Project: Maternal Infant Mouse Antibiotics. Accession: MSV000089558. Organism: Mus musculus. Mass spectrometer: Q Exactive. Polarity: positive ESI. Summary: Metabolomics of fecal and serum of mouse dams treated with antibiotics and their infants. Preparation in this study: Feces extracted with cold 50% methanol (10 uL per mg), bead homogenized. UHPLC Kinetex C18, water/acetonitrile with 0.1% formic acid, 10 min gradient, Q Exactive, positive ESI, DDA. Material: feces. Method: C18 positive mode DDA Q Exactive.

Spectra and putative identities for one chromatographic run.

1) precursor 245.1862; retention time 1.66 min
86.097	100	C5H12N+
85.029	19
156.081	11
69.070	5
245.187	5	precursor
132.102	5	C6H14NO2+
87.100	5
187.097	4
ID: C12H24N2O3, [M+H]+: Leucylleucine or an isomer (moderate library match). CC(C)CC(N)C(=O)NC(CC(C)C)C(=O)O The isomer H-Leu-Ile-OH (CCC(C)C(NC(=O)C(N)CC(C)C)C(=O)O) fits about as well.

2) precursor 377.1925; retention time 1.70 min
218.103	100	C9H16NO5+
74.060	93	C3H8NO+
331.187	28	C15H27N2O6+ (loss of CH2O2)
117.055	22	C5H9O3+
86.097	19	C5H12N+
188.092	15	C8H14NO4+
70.066	15	C4H8N+
377.193	13	precursor
99.044	13	C5H7O2+
130.050	12	C5H8NO3+
200.092	10	C9H14NO4+
169.134	10	C9H17N2O+
219.106	10
233.149	7	C10H21N2O4+
84.081	6	C5H10N+
72.081	6	C4H10N+
84.044	6	C4H6NO+
202.108	6	C9H16NO4+
ID: C16H29N2O8+; most likely C16H28N2O8 as [M+H]+. No structure assigned.

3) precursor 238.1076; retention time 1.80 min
90.055	100	C3H8NO2+
107.049	95	C7H7O+
105.034	74	C7H5O+
163.076	62	C10H11O2+ (loss of C2H5NO2)
149.060	41	C9H9O2+ (loss of C3H7NO2)
220.097	36	C12H14NO3+ (loss of H2O)
59.050	30	C3H7O+
208.061	16	C10H10NO4+ (loss of C2H6)
178.087	14	C10H12NO2+ (loss of C2H4O2)
238.108	13	precursor
180.066	13	C9H10NO3+ (loss of C3H6O)
162.055	13	C9H8NO2+ (loss of C3H8O2)
72.045	13	C3H6NO+
101.060	8	C5H9O2+
108.053	7
118.032	5
221.101	4
137.116	4
ID: The ion is C12H16NO4+.

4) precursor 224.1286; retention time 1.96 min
224.128	100	precursor
165.055	36	C9H9O3+ (loss of C3H9N)
93.070	27	C7H9+
121.065	25	C8H9O+
141.959	16
113.964	15
58.066	11	C3H8N+
79.055	10	C6H7+
126.022	8
60.081	8	C3H10N+
159.970	7
208.061	7
155.975	7
206.118	7	C12H16NO2+ (loss of H2O)
108.081	6	C7H10N+
119.086	5	C9H11+
119.049	4	C8H7O+
91.054	4	C7H7+
ID: The ion is C12H18NO3+.

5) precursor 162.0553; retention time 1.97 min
162.055	100	precursor
105.034	74	C7H5O+ (loss of C2H3NO)
134.060	9	C8H8NO+ (loss of CO)
144.045	7	C9H6NO+ (loss of H2O)
116.071	4
84.960	4
116.050	4	C8H6N+ (loss of CH2O2)
ID: The ion is C9H8NO2+.
Possible structures for C9H9NO3 [M+H-H2O]+ (probability): Hippuric acid, O=C(O)CNC(=O)c1ccccc1: 0.30; something else: 0.70

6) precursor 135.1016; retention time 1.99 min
73.065	100	C4H9O+ (loss of C2H6O2)
59.050	17	C3H7O+ (loss of C3H8O2)
89.060	17	C4H9O2+ (loss of C2H6O)
113.046	10
91.054	10
85.052	7
73.029	7	C3H5O2+ (loss of C3H10O)
74.069	7
55.935	5
90.948	5
107.086	4
93.070	4
97.008	3
ID: C6H15O3+; most likely C6H14O3 as [M+H]+. No structure assigned.

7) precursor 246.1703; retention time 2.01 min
86.097	100	C5H12N+
246.170	85	precursor
228.160	71	C12H22NO3+ (loss of H2O)
224.927	37
210.149	32	C12H20NO2+ (loss of 2 H2O)
133.101	13	C10H13+
124.087	12
70.066	12	C4H8N+
229.163	11
107.086	10	C8H11+
193.122	10	C12H17O2+ (loss of 2 H2O + NH3)
93.070	10	C7H9+
85.065	10	C5H9O+
69.070	9	C5H9+
128.107	9	C7H14NO+
95.086	9	C7H11+
81.070	9	C6H9+
147.092	8
ID: The ion is C12H24NO4+.

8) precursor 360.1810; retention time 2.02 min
163.076	100	C10H11O2+
105.034	39	C7H5O+
164.079	10
86.097	4
ID: The ion is C20H26NO5+.

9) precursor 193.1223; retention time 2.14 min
91.054	100	C7H7+
76.040	69
135.044	60	C8H7O2+ (loss of C4H10)
166.086	28
146.060	25
177.104	24
87.044	23	C4H7O2+
58.066	23
59.050	20	C3H7O+
133.101	18	C10H13+ (loss of C2H4O2)
108.044	15
170.973	15
136.076	14
147.064	14
147.117	10	C11H15+ (loss of CH2O2)
107.960	10
89.060	9
193.122	9	precursor
ID: The ion is C12H17O2+.
Possible structures for C12H16O2 [M+H]+ (probability): Dimethylbenzylcarbinyl acetate, CC(=O)OC(C)(C)Cc1ccccc1: 0.25; 3-Phenylpropyl propanoate, CCC(=O)OCCCc1ccccc1: 0.09; Benzyl isovalerate, CC(C)CC(=O)OCc1ccccc1: 0.08; Ethyl 4-phenylbutanoate, CCOC(=O)CCCc1ccccc1: 0.07; something else: 0.51

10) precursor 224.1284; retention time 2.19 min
224.128	100	precursor
165.055	18	C9H9O3+ (loss of C3H9N)
93.070	17	C7H9+
141.959	13
113.964	11
177.074	11
121.065	9	C8H9O+
58.066	7	C3H8N+
79.055	6	C6H7+
159.969	5
131.068	5
60.081	4	C3H10N+
200.973	4
206.118	4	C12H16NO2+ (loss of H2O)
119.086	3	C9H11+
161.096	3	C11H13O+ (loss of CH5NO2)
91.054	3	C7H7+
155.975	3
ID: The ion is C12H18NO3+.

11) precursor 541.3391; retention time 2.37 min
191.070	100	C11H11O3+
112.112	35	C7H14N+
129.139	28	C7H17N2+
248.128	18	C14H18NO3+
541.339	16	precursor
151.076	12	C9H11O2+
192.074	10
84.081	9	C5H10N+
98.097	8	C6H12N+
377.255	8	C20H33N4O3+
155.118	8	C8H15N2O+
206.118	6	C12H16NO2+
247.144	5	C14H19N2O2+
72.081	5	C4H10N+
362.244	5	C20H32N3O3+
70.066	4	C4H8N+
319.202	4
100.076	3
ID: C30H45N4O5+; most likely C30H44N4O5 as [M+H]+. No structure assigned.

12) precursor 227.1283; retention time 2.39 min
85.065	100	C5H9O+
149.096	57	C10H13O+ (loss of C2H6O3)
191.107	54	C12H15O2+ (loss of 2 H2O)
131.086	51	C10H11+ (loss of C2H8O4)
209.117	41	C12H17O3+ (loss of H2O)
167.107	33	C10H15O2+ (loss of C2H4O2)
145.101	25	C11H13+ (loss of CH6O4)
163.112	22	C11H15O+ (loss of CH2O2 + H2O)
227.128	17	precursor
121.101	16
119.086	14	C9H11+
67.055	14	C5H7+
71.050	13	C4H7O+
107.086	13
105.070	12	C8H9+
111.044	11	C6H7O2+
165.091	10	C10H13O2+ (loss of C2H6O2)
93.070	9	C7H9+
ID: C12H18O4, [M+H]+: 12-hydroxyjasmonic acid or an isomer (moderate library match). O=C(O)CC1CCC(=O)C1CC=CCCO

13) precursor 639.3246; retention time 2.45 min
311.176	100	C19H23N2O2+
341.186	94	C20H25N2O3+
116.071	73	C5H10NO2+
264.123	69	C14H18NO4+
217.119	67	C9H17N2O4+
212.128	39	C11H18NO3+
228.102	38	C14H14NO2+
359.197	37	C20H27N2O4+
86.097	35	C5H12N+
70.066	32	C4H8N+
120.081	31	C8H10N+
339.171	25	C20H23N2O3+
198.092	25	C13H12NO+
369.181	24	C21H25N2O4+
342.189	24
194.117	22	C11H16NO2+
164.107	22	C10H14NO+
312.179	21
ID: C30H47N4O11+; most likely C30H46N4O11 as [M+H]+. No structure assigned.
Possible structures for C30H46N4O11 [M+H]+ (probability): CC(C)CC(NC(=O)C(Cc1ccccc1)NCC(=O)C(O)C(O)C(O)CO)C(=O)NC(C(=O)N1CCCC1C(=O)O)C(C)O (in silico): 0.11; something else: 0.89

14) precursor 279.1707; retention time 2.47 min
86.097	100	C5H12N+
120.081	61	C8H10N+
166.086	13	C9H12NO2+
279.171	6	precursor
87.100	6
121.084	5
ID: Putatively H-Leu-Phe-OH (C15H22N2O3, [M+H]+): O=C(O)C(Cc1ccccc1)NC(=O)C(N)CC(C)C A positional isomer or stereoisomer could give the same spectrum.

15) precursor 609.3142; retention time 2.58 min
116.071	100	C5H10NO2+
265.155	82	C14H21N2O3+
263.139	69	C14H19N2O3+
120.081	62	C8H10N+
293.150	41	C15H21N2O4+
86.097	34	C5H12N+
283.166	30	C14H23N2O4+
70.066	28	C4H8N+
249.124	28	C13H17N2O3+
170.082	16	C8H12NO3+
221.129	16	C12H17N2O2+
266.159	14
211.144	13	C11H19N2O2+
264.144	11
253.155	9	C13H21N2O3+
294.153	8
440.219	8
121.084	7
ID: C29H45N4O10+; most likely C29H44N4O10 as [M+H]+. No structure assigned.

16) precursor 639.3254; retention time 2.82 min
236.113	100	C9H18NO6+
116.071	73	C5H10NO2+
263.139	55	C14H19N2O3+
120.081	46	C8H10N+
349.197	29	C15H29N2O7+
74.060	24	C3H8NO+
86.097	23	C5H12N+
218.103	17	C9H16NO5+
70.066	17	C4H8N+
132.066	14	C5H10NO3+
264.143	14
377.192	12	C16H29N2O8+
313.176	10	C15H25N2O5+
295.166	10	C15H23N2O4+
331.186	10	C15H27N2O6+
117.055	9	C5H9O3+
251.139	9	C13H19N2O3+
265.155	9	C14H21N2O3+
ID: C30H47N4O11+; most likely C30H46N4O11 as [M+H]+. No structure assigned. Class: Carboxylic acids and derivatives.
Possible structures for C30H46N4O11 [M+H]+ (probability): CC(C)CC(NC(=O)C(NCC(=O)C(O)C(O)C(O)CO)C(C)O)C(=O)NC(Cc1ccccc1)C(=O)N1CCCC1C(=O)O (in silico): 0.07; CCC(C)C(NC(=O)C(NCC(=O)C(O)C(O)C(O)CO)C(C)O)C(=O)NC(Cc1ccccc1)C(=O)N1CCCC1C(=O)O (in silico): 0.07; something else: 0.86

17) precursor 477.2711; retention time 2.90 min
187.144	100	C9H19N2O2+
120.081	81	C8H10N+
116.071	77	C5H10NO2+
263.139	58	C14H19N2O3+
215.139	44	C10H19N2O3+
86.097	15	C5H12N+
101.071	13	C4H9N2O+
70.066	11	C4H8N+
188.148	9
264.143	8
121.084	6
362.208	6	C19H28N3O4+
317.186	6	C18H25N2O3+
142.123	5	C8H16NO+
117.074	5
72.081	4	C4H10N+
216.143	4
74.060	4
ID: C24H37N4O6+; most likely C24H36N4O6 as [M+H]+. No structure assigned.
Possible structures for C24H36N4O6 [M+H]+ (probability): CCC(C)C(NC(=O)C(N)C(C)O)C(=O)NC(Cc1ccccc1)C(=O)N1CCCC1C(=O)O (in silico): 0.19; CC(C)CC(NC(=O)C(N)C(C)O)C(=O)NC(Cc1ccccc1)C(=O)N1CCCC1C(=O)O (in silico): 0.03; something else: 0.78

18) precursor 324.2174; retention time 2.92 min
86.097	100	C5H12N+
133.101	84	C10H13+
132.102	71	C6H14NO2+
147.117	38	C11H15+
175.112	33	C12H15O+
151.112	28	C10H15O+
105.070	27	C8H9+
131.086	27	C10H11+
193.123	26	C12H17O2+
91.054	22	C7H7+
160.076	20	C10H10NO+
149.096	14	C10H13O+
260.201	13	C17H26NO+ (loss of CH2O2 + H2O)
278.212	13	C17H28NO2+ (loss of CH2O2)
151.076	12	C9H11O2+
119.086	11	C9H11+
134.105	11
93.070	10	C7H9+
ID: JA-L-Ile, CCC=CCC1C(=O)CCC1CC(=O)NC(C(=O)O)C(C)CC or a close isomer (C18H29NO4, [M+H]+). Class: Carboxylic acids and derivatives.
Possible structures for C18H29NO4 [M+H]+ (probability): JA-L-Ile, CCC=CCC1C(=O)CCC1CC(=O)NC(C(=O)O)C(C)CC: 0.92; CCC=CCC1C(=O)CCC1CC(=O)NC(CC(C)C)C(=O)O: 0.03; something else: 0.05

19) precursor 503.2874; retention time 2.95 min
213.160	100	C11H21N2O2+
116.071	61	C5H10NO2+
263.139	55	C14H19N2O3+
241.155	51	C12H21N2O3+
120.081	46	C8H10N+
169.134	32	C9H17N2O+
86.097	22	C5H12N+
85.029	18	C4H5O2+
126.022	17
112.112	16	C7H14N+
70.066	14	C4H8N+
214.164	11
264.143	10
197.129	10	C10H17N2O2+
84.081	8	C5H10N+
144.102	8	C7H14NO2+
127.087	8	C6H11N2O+
100.076	7	C5H10NO+
ID: The ion is C26H39N4O6+.

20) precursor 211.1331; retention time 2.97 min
149.060	100	C9H9O2+ (loss of C3H10O)
105.034	54	C7H5O+
147.117	28	C11H15+ (loss of CH2O2 + H2O)
81.070	15	C6H9+
119.086	11	C9H11+ (loss of C3H8O3)
105.070	10	C8H9+
150.063	10
91.054	8	C7H7+
157.101	8	C12H13+ (loss of 3 H2O)
175.112	7	C12H15O+ (loss of 2 H2O)
123.117	7	C9H15+ (loss of C3H4O3)
135.117	7	C10H15+ (loss of C2H4O3)
145.043	7
165.128	6	C11H17O+ (loss of CH2O2)
95.049	6	C6H7O+
121.101	6
67.055	6	C5H7+
133.101	6	C10H13+ (loss of C2H6O3)
ID: The ion is C12H19O3+.
